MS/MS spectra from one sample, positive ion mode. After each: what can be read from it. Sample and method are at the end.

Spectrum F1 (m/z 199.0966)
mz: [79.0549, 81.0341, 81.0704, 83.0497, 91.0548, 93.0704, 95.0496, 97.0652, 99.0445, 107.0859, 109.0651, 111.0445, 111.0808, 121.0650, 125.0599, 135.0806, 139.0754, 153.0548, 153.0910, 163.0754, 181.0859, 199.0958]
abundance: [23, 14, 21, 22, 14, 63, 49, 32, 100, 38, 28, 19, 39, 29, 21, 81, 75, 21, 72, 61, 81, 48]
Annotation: C10H15O4+; most likely C10H14O4 as [M+H]+. No structure assigned. RT 143 s.
Fragment ions: 79.0549 = C6H7+; 81.0341 = C5H5O+; 81.0704 = C6H9+; 83.0497 = C5H7O+; 91.0548 = C7H7+; 93.0704 = C7H9+; 95.0496 = C6H7O+; 97.0652 = C6H9O+; 99.0445 = C5H7O2+; 107.0859 = C8H11+ (C2H4O4 lost); 109.0651 = C7H9O+ (C3H6O3 lost); 111.0445 = C6H7O2+ (C4H8O2 lost); 111.0808 = C7H11O+ (C3H4O3 lost); 121.0650 = C8H9O+ (C2H6O3 lost); 125.0599 = C7H9O2+ (C3H6O2 lost); 139.0754 = C8H11O2+ (C2H4O2 lost); 153.0548 = C8H9O3+ (C2H6O lost); 153.0910 = C9H13O2+ (CH2O2 lost); 163.0754 = C10H11O2+ (2 H2O lost); 181.0859 = C10H13O3+ (H2O lost); 199.0958 = C10H15O4+ precursor

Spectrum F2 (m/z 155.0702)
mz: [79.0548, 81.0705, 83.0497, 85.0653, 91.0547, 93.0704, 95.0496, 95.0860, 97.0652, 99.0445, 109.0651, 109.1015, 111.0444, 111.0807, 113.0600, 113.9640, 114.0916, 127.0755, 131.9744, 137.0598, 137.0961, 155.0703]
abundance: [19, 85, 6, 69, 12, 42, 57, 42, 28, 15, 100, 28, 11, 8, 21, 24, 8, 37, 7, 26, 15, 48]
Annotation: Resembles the [M+H]+ spectrum of 2-(hydroxymethyl)benzoic acid (O=C(O)c1ccccc1CO, m/z 153.0546); the precursor differs by +H2. Likely C8H10O3, observed as [M+H]+. The formula is firmer than the structure. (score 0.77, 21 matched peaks). RT 151 s.
Fragment ions: 79.0548 = C6H7+ (C2H4O3 lost); 81.0705 = C6H9+ (C2H2O3 lost); 83.0497 = C5H7O+ (C3H4O2 lost); 85.0653 = C5H9O+ (C3H2O2 lost); 91.0547 = C7H7+ (CH2O2 + H2O lost); 93.0704 = C7H9+ (CH2O3 lost); 95.0496 = C6H7O+ (C2H4O2 lost); 97.0652 = C6H9O+ (C2H2O2 lost); 99.0445 = C5H7O2+ (C3H4O lost); 109.0651 = C7H9O+ (CH2O2 lost); 111.0444 = C6H7O2+ (C2H4O lost); 111.0807 = C7H11O+ (CO2 lost); 113.0600 = C6H9O2+ (C2H2O lost); 127.0755 = C7H11O2+ (CO lost); 137.0598 = C8H9O2+ (H2O lost); 155.0703 = C8H11O3+ precursor

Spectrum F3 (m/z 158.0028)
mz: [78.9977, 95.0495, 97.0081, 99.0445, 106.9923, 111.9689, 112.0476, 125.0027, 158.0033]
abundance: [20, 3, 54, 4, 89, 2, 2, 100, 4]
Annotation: Unassigned. RT 84 s.

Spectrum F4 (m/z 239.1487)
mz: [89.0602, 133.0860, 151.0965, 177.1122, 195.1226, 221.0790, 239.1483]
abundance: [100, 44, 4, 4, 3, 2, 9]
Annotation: Ion formula C10H23O6+; adduct and structure open. Likely class: Organooxygen compounds. Possibly formed in the source. RT 145 s.
Fragment ions: 89.0602 = C4H9O2+; 177.1122 = C8H17O4+ (C2H6O2 lost); 239.1483 = C10H23O6+ precursor

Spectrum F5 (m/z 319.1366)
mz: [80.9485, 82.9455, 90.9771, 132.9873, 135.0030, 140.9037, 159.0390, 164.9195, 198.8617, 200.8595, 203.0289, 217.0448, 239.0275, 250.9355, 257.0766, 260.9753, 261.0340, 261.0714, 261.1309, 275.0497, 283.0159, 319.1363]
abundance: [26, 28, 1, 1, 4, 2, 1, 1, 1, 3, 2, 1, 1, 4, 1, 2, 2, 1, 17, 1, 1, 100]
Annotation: Unknown. RT 42 s.

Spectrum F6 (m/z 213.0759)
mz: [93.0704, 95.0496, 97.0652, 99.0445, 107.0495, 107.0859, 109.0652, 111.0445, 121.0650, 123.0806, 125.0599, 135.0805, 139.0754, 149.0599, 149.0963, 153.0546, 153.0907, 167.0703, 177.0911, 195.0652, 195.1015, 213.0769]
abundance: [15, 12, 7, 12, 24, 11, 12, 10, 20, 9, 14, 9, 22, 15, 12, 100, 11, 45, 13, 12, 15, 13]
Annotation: Ion formula C10H13O5+; adduct and structure open. RT 153 s.
Fragment ions: 93.0704 = C7H9+; 95.0496 = C6H7O+; 97.0652 = C6H9O+; 99.0445 = C5H7O2+; 107.0495 = C7H7O+; 107.0859 = C8H11+; 109.0652 = C7H9O+; 111.0445 = C6H7O2+; 121.0650 = C8H9O+ (C2H4O4 lost); 125.0599 = C7H9O2+ (C3H4O3 lost); 139.0754 = C8H11O2+ (C2H2O3 lost); 149.0599 = C9H9O2+ (CH2O2 + H2O lost); 153.0546 = C8H9O3+ (C2H4O2 lost); 167.0703 = C9H11O3+ (CH2O2 lost); 195.0652 = C10H11O4+ (H2O lost); 213.0769 = C10H13O5+ precursor

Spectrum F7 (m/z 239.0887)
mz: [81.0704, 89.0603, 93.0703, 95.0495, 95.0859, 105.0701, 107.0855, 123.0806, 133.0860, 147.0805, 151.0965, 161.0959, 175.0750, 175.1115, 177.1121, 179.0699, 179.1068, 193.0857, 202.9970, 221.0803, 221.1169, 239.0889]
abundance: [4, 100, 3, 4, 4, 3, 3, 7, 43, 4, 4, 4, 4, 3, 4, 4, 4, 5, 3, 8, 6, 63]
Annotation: C10H16NaO5+; most likely C10H16O5 as [M+Na]+. No structure assigned. RT 86 s.
Fragment ions: 81.0704 = C6H9+; 89.0603 = C4H9O2+; 151.0965 = C6H15O4+ (C4HNaO lost); 239.0889 = C10H16NaO5+ precursor

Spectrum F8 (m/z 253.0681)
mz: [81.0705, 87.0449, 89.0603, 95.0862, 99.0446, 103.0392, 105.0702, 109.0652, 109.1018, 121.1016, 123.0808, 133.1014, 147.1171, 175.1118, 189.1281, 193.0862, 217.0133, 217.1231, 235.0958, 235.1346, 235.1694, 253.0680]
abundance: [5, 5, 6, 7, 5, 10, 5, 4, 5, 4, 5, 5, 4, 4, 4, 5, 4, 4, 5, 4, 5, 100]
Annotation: Ion formula C10H14NaO6+; adduct and structure open. Another ion of the same compound would help confirm this. RT 87 s.
Fragment ions: 81.0705 = C6H9+; 87.0449 = C4H7O2+; 89.0603 = C4H9O2+; 95.0862 = C7H11+; 99.0446 = C5H7O2+; 103.0392 = C4H7O3+; 105.0702 = C8H9+; 109.0652 = C7H9O+; 253.0680 = C10H14NaO6+ precursor

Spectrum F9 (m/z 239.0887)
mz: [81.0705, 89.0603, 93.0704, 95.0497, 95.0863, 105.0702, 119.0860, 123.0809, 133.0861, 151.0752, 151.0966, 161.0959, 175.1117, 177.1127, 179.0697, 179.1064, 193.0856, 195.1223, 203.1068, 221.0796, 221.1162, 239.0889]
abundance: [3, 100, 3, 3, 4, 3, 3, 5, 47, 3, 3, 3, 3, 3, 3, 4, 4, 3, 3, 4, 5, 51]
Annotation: C10H16NaO5+; most likely C10H16O5 as [M+Na]+. No structure assigned. RT 64 s.
Fragment ions: 89.0603 = C4H9O2+; 221.0796 = C10H14NaO4+ (H2O lost); 239.0889 = C10H16NaO5+ precursor

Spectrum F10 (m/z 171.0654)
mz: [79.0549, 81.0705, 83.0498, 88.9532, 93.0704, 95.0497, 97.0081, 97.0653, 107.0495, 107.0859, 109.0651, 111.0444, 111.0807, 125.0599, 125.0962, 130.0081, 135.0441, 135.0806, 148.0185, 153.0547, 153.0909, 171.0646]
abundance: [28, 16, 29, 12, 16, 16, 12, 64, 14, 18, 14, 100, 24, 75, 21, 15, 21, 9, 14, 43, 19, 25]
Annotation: Ion formula C8H11O4+; adduct and structure open. RT 59 s.
Fragment ions: 79.0549 = C6H7+ (C2H4O4 lost); 81.0705 = C6H9+ (C2H2O4 lost); 83.0498 = C5H7O+ (C3H4O3 lost); 93.0704 = C7H9+ (CH2O4 lost); 95.0497 = C6H7O+ (C2H4O3 lost); 97.0653 = C6H9O+ (C2H2O3 lost); 107.0495 = C7H7O+ (CH2O2 + H2O lost); 109.0651 = C7H9O+ (CH2O3 lost); 111.0444 = C6H7O2+ (C2H4O2 lost); 125.0599 = C7H9O2+ (CH2O2 lost); 135.0441 = C8H7O2+ (2 H2O lost); 153.0547 = C8H9O3+ (H2O lost); 171.0646 = C8H11O4+ precursor

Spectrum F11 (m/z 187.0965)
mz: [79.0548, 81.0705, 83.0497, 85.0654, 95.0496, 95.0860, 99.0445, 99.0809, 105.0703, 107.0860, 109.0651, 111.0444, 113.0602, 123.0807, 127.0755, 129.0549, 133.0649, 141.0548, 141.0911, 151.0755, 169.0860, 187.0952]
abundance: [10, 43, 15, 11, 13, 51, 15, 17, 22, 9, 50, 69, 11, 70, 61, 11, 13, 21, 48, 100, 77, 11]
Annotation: Ion formula C9H15O4+; adduct and structure open. RT 137 s.
Fragment ions: 79.0548 = C6H7+; 81.0705 = C6H9+; 83.0497 = C5H7O+; 85.0654 = C5H9O+; 95.0496 = C6H7O+ (C3H8O3 lost); 95.0860 = C7H11+ (C2H4O4 lost); 99.0445 = C5H7O2+ (C4H8O2 lost); 99.0809 = C6H11O+ (C3H4O3 lost); 105.0703 = C8H9+ (CH6O4 lost); 107.0860 = C8H11+ (CH4O4 lost); 109.0651 = C7H9O+ (C2H6O3 lost); 111.0444 = C6H7O2+ (C3H8O2 lost); 113.0602 = C6H9O2+ (C3H6O2 lost); 127.0755 = C7H11O2+ (C2H4O2 lost); 129.0549 = C6H9O3+ (C3H6O lost); 133.0649 = C9H9O+ (3 H2O lost); 141.0548 = C7H9O3+ (C2H6O lost); 141.0911 = C8H13O2+ (CH2O2 lost); 151.0755 = C9H11O2+ (2 H2O lost); 169.0860 = C9H13O3+ (H2O lost); 187.0952 = C9H15O4+ precursor

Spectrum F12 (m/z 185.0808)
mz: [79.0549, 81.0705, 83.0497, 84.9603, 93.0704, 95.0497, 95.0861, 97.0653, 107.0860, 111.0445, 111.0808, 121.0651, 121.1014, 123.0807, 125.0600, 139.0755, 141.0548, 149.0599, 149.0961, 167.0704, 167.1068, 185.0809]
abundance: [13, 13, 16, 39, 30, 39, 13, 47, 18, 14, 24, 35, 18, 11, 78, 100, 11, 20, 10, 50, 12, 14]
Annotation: C9H13O4+; most likely C9H12O4 as [M+H]+. No structure assigned. RT 129 s.
Fragment ions: 79.0549 = C6H7+; 81.0705 = C6H9+; 83.0497 = C5H7O+; 93.0704 = C7H9+ (C2H4O4 lost); 95.0497 = C6H7O+ (C3H6O3 lost); 95.0861 = C7H11+ (C2H2O4 lost); 97.0653 = C6H9O+ (C3H4O3 lost); 107.0860 = C8H11+ (CH2O4 lost); 111.0445 = C6H7O2+ (C3H6O2 lost); 111.0808 = C7H11O+ (C2H2O3 lost); 121.0651 = C8H9O+ (CH2O2 + H2O lost); 125.0600 = C7H9O2+ (C2H4O2 lost); 139.0755 = C8H11O2+ (CH2O2 lost); 141.0548 = C7H9O3+ (C2H4O lost); 149.0599 = C9H9O2+ (2 H2O lost); 167.0704 = C9H11O3+ (H2O lost); 185.0809 = C9H13O4+ precursor

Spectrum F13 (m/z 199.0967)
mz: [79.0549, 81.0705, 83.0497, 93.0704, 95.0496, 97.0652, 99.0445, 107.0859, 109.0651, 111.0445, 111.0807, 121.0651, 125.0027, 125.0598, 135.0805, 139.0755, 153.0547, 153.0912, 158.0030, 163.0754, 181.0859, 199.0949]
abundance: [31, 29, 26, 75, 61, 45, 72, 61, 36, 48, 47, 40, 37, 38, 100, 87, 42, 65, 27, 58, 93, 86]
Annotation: No annotation. RT 113 s.

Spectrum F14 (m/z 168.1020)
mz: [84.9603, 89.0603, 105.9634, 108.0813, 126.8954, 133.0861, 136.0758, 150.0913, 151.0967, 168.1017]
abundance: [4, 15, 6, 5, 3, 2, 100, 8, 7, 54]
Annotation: C9H14NO2+; most likely C9H13NO2 as [M+H]+. No structure assigned. RT 38 s.
Fragment ions: 108.0813 = C7H10N+ (C2H4O2 lost); 136.0758 = C8H10NO+ (CH4O lost); 150.0913 = C9H12NO+ (H2O lost); 168.1017 = C9H14NO2+ precursor

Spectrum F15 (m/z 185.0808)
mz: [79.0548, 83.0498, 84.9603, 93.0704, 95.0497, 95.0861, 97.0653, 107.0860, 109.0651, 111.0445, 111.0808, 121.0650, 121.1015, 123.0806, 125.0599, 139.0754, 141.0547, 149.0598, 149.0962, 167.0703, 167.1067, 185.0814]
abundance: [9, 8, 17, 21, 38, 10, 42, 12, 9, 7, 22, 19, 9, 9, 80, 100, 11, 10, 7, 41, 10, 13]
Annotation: C9H13O4+; most likely C9H12O4 as [M+H]+. No structure assigned. RT 160 s.
Fragment ions: 79.0548 = C6H7+; 83.0498 = C5H7O+; 93.0704 = C7H9+ (C2H4O4 lost); 95.0497 = C6H7O+ (C3H6O3 lost); 95.0861 = C7H11+ (C2H2O4 lost); 97.0653 = C6H9O+ (C3H4O3 lost); 107.0860 = C8H11+ (CH2O4 lost); 109.0651 = C7H9O+ (C2H4O3 lost); 111.0445 = C6H7O2+ (C3H6O2 lost); 111.0808 = C7H11O+ (C2H2O3 lost); 121.0650 = C8H9O+ (CH2O2 + H2O lost); 125.0599 = C7H9O2+ (C2H4O2 lost); 139.0754 = C8H11O2+ (CH2O2 lost); 141.0547 = C7H9O3+ (C2H4O lost); 149.0598 = C9H9O2+ (2 H2O lost); 167.0703 = C9H11O3+ (H2O lost); 185.0814 = C9H13O4+ precursor

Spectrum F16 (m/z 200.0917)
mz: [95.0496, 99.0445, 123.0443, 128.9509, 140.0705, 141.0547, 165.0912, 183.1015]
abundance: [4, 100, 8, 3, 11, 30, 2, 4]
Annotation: Ion formula C9H14NO4+; adduct and structure open. RT 141 s.
Fragment ions: 99.0445 = C5H7O2+; 123.0443 = C7H7O2+ (C2H7NO2 lost); 140.0705 = C7H10NO2+ (C2H4O2 lost); 141.0547 = C7H9O3+ (C2H5NO lost)

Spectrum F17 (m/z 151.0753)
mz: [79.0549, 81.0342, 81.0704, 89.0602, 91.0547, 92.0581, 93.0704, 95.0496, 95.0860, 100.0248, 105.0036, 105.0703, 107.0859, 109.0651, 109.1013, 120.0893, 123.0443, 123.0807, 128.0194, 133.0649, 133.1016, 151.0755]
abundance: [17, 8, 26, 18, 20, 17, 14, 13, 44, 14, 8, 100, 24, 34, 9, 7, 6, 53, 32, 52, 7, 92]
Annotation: Ion formula C9H11O2+; adduct and structure open. RT 93 s.
Fragment ions: 79.0549 = C6H7+ (C3H4O2 lost); 81.0342 = C5H5O+ (C4H6O lost); 81.0704 = C6H9+ (C3H2O2 lost); 91.0547 = C7H7+ (C2H4O2 lost); 93.0704 = C7H9+ (C2H2O2 lost); 95.0496 = C6H7O+ (C3H4O lost); 95.0860 = C7H11+ (C2O2 lost); 105.0703 = C8H9+ (CH2O2 lost); 107.0859 = C8H11+ (CO2 lost); 109.0651 = C7H9O+ (C2H2O lost); 123.0443 = C7H7O2+ (C2H4 lost); 133.0649 = C9H9O+ (H2O lost); 151.0755 = C9H11O2+ precursor

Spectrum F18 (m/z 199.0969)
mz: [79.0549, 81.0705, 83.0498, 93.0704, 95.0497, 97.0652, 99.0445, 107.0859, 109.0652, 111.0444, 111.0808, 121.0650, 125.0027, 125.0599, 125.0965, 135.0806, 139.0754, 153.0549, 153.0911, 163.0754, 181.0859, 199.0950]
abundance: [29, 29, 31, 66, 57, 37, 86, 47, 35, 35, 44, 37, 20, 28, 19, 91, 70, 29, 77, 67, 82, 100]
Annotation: Unassigned. RT 128 s.

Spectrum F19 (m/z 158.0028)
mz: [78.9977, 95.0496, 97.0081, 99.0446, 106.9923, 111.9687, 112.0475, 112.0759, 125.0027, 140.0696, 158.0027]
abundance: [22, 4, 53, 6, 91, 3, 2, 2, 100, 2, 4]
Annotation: Unassigned. RT 96 s.

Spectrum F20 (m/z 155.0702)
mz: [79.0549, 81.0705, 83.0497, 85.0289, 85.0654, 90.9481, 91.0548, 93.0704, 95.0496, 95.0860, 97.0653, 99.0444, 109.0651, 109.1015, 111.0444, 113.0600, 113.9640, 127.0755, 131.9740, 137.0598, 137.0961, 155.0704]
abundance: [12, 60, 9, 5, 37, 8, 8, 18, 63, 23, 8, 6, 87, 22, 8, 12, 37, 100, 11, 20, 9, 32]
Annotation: Ion formula C8H11O3+; adduct and structure open. RT 64 s.
Fragment ions: 79.0549 = C6H7+ (C2H4O3 lost); 81.0705 = C6H9+ (C2H2O3 lost); 83.0497 = C5H7O+ (C3H4O2 lost); 85.0289 = C4H5O2+ (C4H6O lost); 85.0654 = C5H9O+ (C3H2O2 lost); 91.0548 = C7H7+ (CH2O2 + H2O lost); 93.0704 = C7H9+ (CH2O3 lost); 95.0496 = C6H7O+ (C2H4O2 lost); 97.0653 = C6H9O+ (C2H2O2 lost); 99.0444 = C5H7O2+ (C3H4O lost); 109.0651 = C7H9O+ (CH2O2 lost); 111.0444 = C6H7O2+ (C2H4O lost); 113.0600 = C6H9O2+ (C2H2O lost); 127.0755 = C7H11O2+ (CO lost); 137.0598 = C8H9O2+ (H2O lost); 155.0704 = C8H11O3+ precursor

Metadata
Study organism: Lingulodinium
MS platform: Q Exactive
Method: positive mode
Setting: coastal pier, red tide bloom
Material: sea spray aerosol (PPL extracted)
Dataset: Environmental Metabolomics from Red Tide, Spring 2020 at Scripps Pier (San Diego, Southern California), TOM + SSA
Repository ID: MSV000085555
